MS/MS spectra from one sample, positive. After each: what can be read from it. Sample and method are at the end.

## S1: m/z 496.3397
[(104.1072, 81) "C5H14NO+"; (116.1076, 8) "C6H14NO+"; (124.9994, 7) "C2H6O4P+"; (135.0788, 7) "C9H11O+"; (139.0115, 7); (157.0971, 6); (166.0694, 6); (168.0775, 8) "C5H15NO3P+"; (178.9725, 9) "C4H4O6P+"; (184.0742, 100); (185.0715, 12); (198.9248, 7); (200.0520, 6); (265.1389, 8); (314.2791, 7); (325.2724, 7) "C20H37O3+"; (338.0514, 6); (401.8961, 7); (431.2883, 8) "C23H44O5P+ (loss of CH7NO2)"; (437.2208, 7); (448.1810, 7); (494.3589, 10)]
-> Ion formula C24H51NO7P+; adduct and structure open. Class: Glycerophospholipids. Confidence 1.00. RT 370 s.

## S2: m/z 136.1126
[(93.0703, 9) "C7H9+ (loss of C2H5N)"; (105.0548, 10); (106.0666, 22) "C7H8N+ (loss of C2H6)"; (107.0696, 10); (119.0708, 10); (120.0802, 32) "C8H10N+ (loss of CH4)"; (121.0895, 100); (122.0932, 17); (122.8618, 7); (123.0008, 7); (134.0940, 31); (136.1134, 43) "C9H14N+ (precursor)"]
-> Ion formula C9H14N+; adduct and structure open. Confidence 1.00. RT 543 s.

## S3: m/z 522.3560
[(75.9700, 6); (98.9826, 7) "H4O4P+"; (102.0935, 6); (104.1080, 55) "C5H14NO+"; (105.1077, 5); (107.9712, 8); (142.1236, 5) "C8H16NO+"; (145.1000, 6) "C11H13+"; (166.0616, 6) "C5H13NO3P+"; (184.0733, 100); (185.0777, 19); (195.0009, 7); (238.1096, 5); (241.0033, 6); (282.0802, 6); (324.8416, 5); (339.2939, 10); (456.2129, 6); (460.2943, 12); (465.3292, 5) "C24H50O6P+ (loss of C2H3NO)"; (504.3542, 13); (522.3510, 9) "C26H53NO7P+ (precursor)"]
-> Ion formula C26H53NO7P+; adduct and structure open. Class: Glycerophospholipids. Confidence 0.97. RT 385 s.

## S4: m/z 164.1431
[(102.0598, 3); (105.0551, 12); (108.0681, 9); (118.0202, 8); (119.0733, 9); (120.0795, 27) "C8H10N+ (loss of C3H8)"; (121.0849, 8); (122.0825, 9); (130.0635, 4); (131.0663, 9); (133.0721, 6); (133.0905, 11); (134.0966, 85) "C9H12N+ (loss of C2H6)"; (135.1047, 100); (135.8646, 4); (136.1103, 26); (146.0972, 7); (147.1020, 9); (148.1086, 31); (149.1181, 35)]
-> C11H18N+; most likely C11H17N as [M+H]+. No structure assigned. Confidence 0.95. RT 590 s.

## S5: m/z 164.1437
[(93.0588, 12); (118.0652, 16); (119.0707, 10); (120.0802, 40) "C8H10N+ (loss of C3H8)"; (121.0880, 5); (132.0818, 9); (133.0993, 10) "C10H13+ (loss of CH5N)"; (134.0964, 100) "C9H12N+ (loss of C2H6)"; (135.1037, 89); (136.1125, 8) "C9H14N+ (loss of C2H4)"; (148.1093, 17); (149.1205, 27); (164.1466, 20)]
-> C11H18N+; most likely C11H17N as [M+H]+. No structure assigned. Confidence 0.97. RT 624 s.

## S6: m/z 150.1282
[(107.0857, 9) "C8H11+ (loss of C2H5N)"; (107.1002, 10); (120.0786, 19) "C8H10N+ (loss of C2H6)"; (121.0855, 11); (124.0135, 6); (134.0968, 54) "C9H12N+ (loss of CH4)"; (134.1181, 12); (135.1026, 100); (136.1128, 18) "C9H14N+ (loss of CH2)"; (150.1280, 27) "C10H16N+ (precursor)"]
-> Ion formula C10H16N+; adduct and structure open. Class: Pyridines and derivatives. Confidence 1.00. RT 196 s.

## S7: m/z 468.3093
[(98.9835, 8) "H4O4P+"; (109.1013, 6) "C8H13+"; (111.1164, 3); (150.0725, 11); (155.0092, 8) "C3H8O5P+"; (162.9958, 3); (165.1626, 3); (168.0770, 18) "C5H15NO3P+"; (173.0268, 4); (178.1693, 3); (184.0803, 4); (196.9479, 3); (247.2269, 4); (296.2938, 10) "C19H38NO+"; (297.2980, 5); (327.2887, 100) "C20H39O3+"; (328.2900, 24); (436.8065, 3); (437.1851, 4); (448.3673, 4); (449.3485, 6); (466.3652, 11)]
-> Ion formula C22H47NO7P+; adduct and structure open. Confidence 0.99. RT 385 s.

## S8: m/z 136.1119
[(93.0665, 9); (94.0675, 15); (106.0651, 28) "C7H8N+ (loss of C2H6)"; (107.0716, 10); (108.0831, 10); (110.0847, 13); (117.0554, 12); (119.0751, 5); (120.0807, 43) "C8H10N+ (loss of CH4)"; (121.0882, 100); (122.0868, 10); (123.0891, 11); (132.0727, 12); (134.0983, 9); (136.1115, 14) "C9H14N+ (precursor)"]
-> Ion formula C9H14N+; adduct and structure open. Class: Pyridines and derivatives. Confidence 1.00. RT 511 s.

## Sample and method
Source given for the study: Scleractinia
Mass spectrometer: maXis
Preparation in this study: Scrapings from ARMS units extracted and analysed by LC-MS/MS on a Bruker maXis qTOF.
Sample metadata: material: ARMS unit scrapings; setting: coral reef with pH gradient, Papua New Guinea; method: maXis qTOF LC-MS
Project: Papua New Guinea pH gradient ARMS
